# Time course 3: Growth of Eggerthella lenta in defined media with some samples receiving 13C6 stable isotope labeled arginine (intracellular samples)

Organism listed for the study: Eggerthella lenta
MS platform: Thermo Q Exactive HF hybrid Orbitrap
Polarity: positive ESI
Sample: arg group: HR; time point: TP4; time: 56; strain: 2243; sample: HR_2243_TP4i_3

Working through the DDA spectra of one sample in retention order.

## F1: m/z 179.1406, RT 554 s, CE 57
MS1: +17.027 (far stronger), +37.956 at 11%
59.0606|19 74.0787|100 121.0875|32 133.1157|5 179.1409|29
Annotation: Not annotated.

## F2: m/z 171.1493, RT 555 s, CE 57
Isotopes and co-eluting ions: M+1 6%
55.0546|38[C4H7+] 72.0445|100[C3H6NO+ (loss of C6H13N)] 83.0857|22[C6H11+ (loss of C3H8N2O)] 86.0600|3 89.0710|67[C3H9N2O+ (loss of C6H10)] 171.1494|89[precursor]
Annotation: Ion C9H19N2O+, likely [M+H]+ of C9H18N2O; structure open.
Chance of each structure for C9H18N2O [M+H]+: 3-Cyclohexyl-1,1-dimethylurea, CN(C)C(=O)NC1CCCCC1 (28%); not listed (72%)

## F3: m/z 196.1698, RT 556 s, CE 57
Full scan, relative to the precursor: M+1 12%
53.0388|1[C4H5+] 55.0180|1[C3H3O+] 55.0545|6[C4H7+] 56.0499|1[C3H6N+] 65.0386|1[C5H5+] 67.0544|6[C5H7+] 69.0700|2[C5H9+] 70.0652|2[C4H8N+] 79.0544|2[C6H7+] 81.0700|6[C6H9+] 83.0856|1[C6H11+] 84.0445|4[C4H6NO+] 84.0808|1[C5H10N+] 91.0544|2[C7H7+] 93.0700|1[C7H9+] 95.0495|1[C6H7O+] 95.0857|4[C7H11+] 97.1012|1[C7H13+ (loss of C5H9NO)] 98.0964|1[C6H12N+ (loss of C6H10O)] 105.0699|1[C8H9+ (loss of C4H13NO)] 119.0856|1[C9H11+ (loss of C3H11NO)] 149.1325|1[C11H17+ (loss of CH5NO)] 178.1589|1[C12H20N+ (loss of H2O)] 196.1699|100[precursor]
Annotation: Ion C12H22NO+, likely [M+H]+ of C12H21NO; structure open.
Chance of each structure for C12H21NO [M+H]+: 5-[(E)-oct-1-enyl]pyrrolidin-2-one, CCCCCCC=CC1CCC(=O)N1 (16%); not listed (84%)

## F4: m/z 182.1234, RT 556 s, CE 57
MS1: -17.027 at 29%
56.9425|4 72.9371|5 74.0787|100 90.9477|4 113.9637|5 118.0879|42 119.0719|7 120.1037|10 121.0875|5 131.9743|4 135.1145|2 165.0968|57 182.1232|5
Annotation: Unassigned.

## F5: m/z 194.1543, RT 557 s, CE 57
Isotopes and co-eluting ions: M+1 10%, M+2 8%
53.0389|1[C4H5+] 55.0181|1[C3H3O+] 55.0545|1[C4H7+] 56.0498|1[C3H6N+] 58.0653|1[C3H8N+] 67.0545|3[C5H7+] 69.0698|1[C5H9+] 70.0654|4[C4H8N+] 79.0544|3[C6H7+] 81.0700|3[C6H9+] 82.0655|1[C5H8N+] 84.0446|2[C4H6NO+] 84.0811|2[C5H10N+] 91.0545|2[C7H7+] 93.0700|2[C7H9+] 95.0491|1[C6H7O+ (loss of C6H13N)] 95.0855|1[C7H11+ (loss of C5H9NO)] 96.0812|1[C6H10N+ (loss of C6H10O)] 98.0601|2[C5H8NO+ (loss of C7H12)] 98.0965|1[C6H12N+ (loss of C6H8O)] 107.0493|1[C7H7O+ (loss of C5H13N)] 107.0857|1[C8H11+ (loss of C4H9NO)] 135.0446|2 138.0919|1[C8H12NO+ (loss of C4H8)] 170.9142|1 176.1434|1[C12H18N+ (loss of H2O)] 188.9249|3 194.1543|100[precursor]
Annotation: Ion C12H20NO+, likely [M+H]+ of C12H19NO; structure open.
Chance of each structure for C12H19NO [M+H]+: 1-azatricyclo[7.3.1.05,13]tridecan-2-one, O=C1CCC2CCCC3CCCN1C32 (15%); 4-methyl-9-azatricyclo[7.3.0.03,5]dodecan-8-one, CC1C2CCC(=O)N3CCCC3CC12 (6%); C=CCC1CCCC(=O)N2CCCC12 (5%); not listed (74%)

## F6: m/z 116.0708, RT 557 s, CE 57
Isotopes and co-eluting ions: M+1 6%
70.0653|100[C4H8N+ pyrrolinium (proline/pyrrolidine immonium)] 116.0708|12[precursor]
Annotation: C5H9NO2, seen as [M+H]+; assigned to Proline, O=C(O)C1CCCN1. Class: Carboxylic acids and derivatives.
Chance of each structure for C5H9NO2 [M+H]+: Proline, O=C(O)C1CCCN1 (92%); not listed (8%)

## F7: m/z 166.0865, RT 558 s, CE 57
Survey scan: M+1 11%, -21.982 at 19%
53.0389|3[C4H5+] 79.0545|3[C6H7+ (loss of C3H5NO2)] 91.0544|4[C7H7+ benzyl/tropylium] 93.0700|3[C7H9+ (loss of C2H3NO2)] 95.0493|4[C6H7O+ (loss of C3H5NO)] 103.0544|29[C8H7+ (loss of CH5NO2)] 107.0493|2[C7H7O+ (loss of C2H5NO)] 120.0810|100[C8H10N+ phenylalanine immonium] 131.0494|2 166.0859|2[precursor]
Annotation: [M+H]+, C9H11NO2, NC(Cc1ccccc1)C(=O)O, Phenylalanine [level 2]. Compound class: Organic acids and derivatives > Carboxylic acids and derivatives.

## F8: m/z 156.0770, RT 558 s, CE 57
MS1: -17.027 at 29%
56.0497|8[C3H6N+] 58.0652|2 81.0450|4[C4H5N2+ (loss of C2H5NO2)] 82.0527|10 83.0606|19[C4H7N2+ (loss of C2H3NO2)] 93.0450|11[C5H5N2+ (loss of CH5NO2)] 95.0605|8[C5H7N2+ (loss of CH3NO2)] 110.0714|100[C5H8N3+ histidine immonium] 110.0965|2 156.0772|14[precursor]
Annotation: histidine, C6H9N3O2, [M+H]+, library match (level 2). SMILES c1ncc(CC(N)C(=O)O)[nH]1. Compound class: Carboxylic acids and derivatives.

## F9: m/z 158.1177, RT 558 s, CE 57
50.0154|5 51.0233|11[C4H3+] 53.0389|67[C4H5+] 55.0181|3 77.0387|18[C6H5+ (loss of C2H11NO2)] 79.9802|3 81.0337|8[C5H5O+ (loss of C3H11NO)] 95.0493|100[C6H7O+ (loss of C2H9NO)] 96.0526|2 105.0449|36 112.1122|2 141.0007|46
Annotation: Ion formula C8H16NO2+; adduct and structure open.

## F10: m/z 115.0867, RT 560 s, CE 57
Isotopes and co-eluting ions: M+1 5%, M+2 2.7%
70.0653|100[C4H8N+ (loss of CH3NO)] 97.0761|4 115.0866|13[precursor]
Annotation: Ion formula C5H11N2O+; adduct and structure open. Class: Carboxylic acids and derivatives.
Chance of each structure: 3-aminopiperidin-2-one, NC1CCCNC1=O as [M+H]+ (38%); Ornithine, NCCCC(N)C(=O)O as [M+H-H2O]+ (25%); not listed (37%)

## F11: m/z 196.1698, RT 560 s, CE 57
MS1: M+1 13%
53.0388|1[C4H5+] 55.0180|1[C3H3O+] 55.0545|6[C4H7+] 56.0496|1[C3H6N+] 67.0544|6[C5H7+] 69.0700|2[C5H9+] 70.0653|1[C4H8N+] 79.0545|2[C6H7+] 81.0700|5[C6H9+] 83.0856|2[C6H11+] 84.0446|4[C4H6NO+] 84.0807|1[C5H10N+] 91.0542|1[C7H7+] 93.0697|1[C7H9+] 95.0856|5[C7H11+] 98.0600|1[C5H8NO+ (loss of C7H14)] 107.0857|1[C8H11+ (loss of C4H11NO)] 119.0857|1[C9H11+ (loss of C3H11NO)] 161.1327|1[C12H17+ (loss of H2O + NH3)] 178.1592|1[C12H20N+ (loss of H2O)] 196.1699|100[precursor]
Annotation: Ion C12H22NO+, likely [M+H]+ of C12H21NO; structure open.
Chance of each structure for C12H21NO [M+H]+: 5-[(E)-oct-1-enyl]pyrrolidin-2-one, CCCCCCC=CC1CCC(=O)N1 (16%); not listed (84%)

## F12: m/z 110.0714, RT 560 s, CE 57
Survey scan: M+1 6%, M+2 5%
56.0497|32[C3H6N+ (loss of C2H2N2)] 66.0340|2 80.9743|2 81.0448|9[C4H5N2+ (loss of CH3N)] 82.0527|9 83.0605|78[C4H7N2+ (loss of HCN)] 93.0449|53[C5H5N2+ (loss of NH3)] 110.0714|100[precursor]
Annotation: Ion formula C5H8N3+; adduct and structure open. May be an in-source fragment.
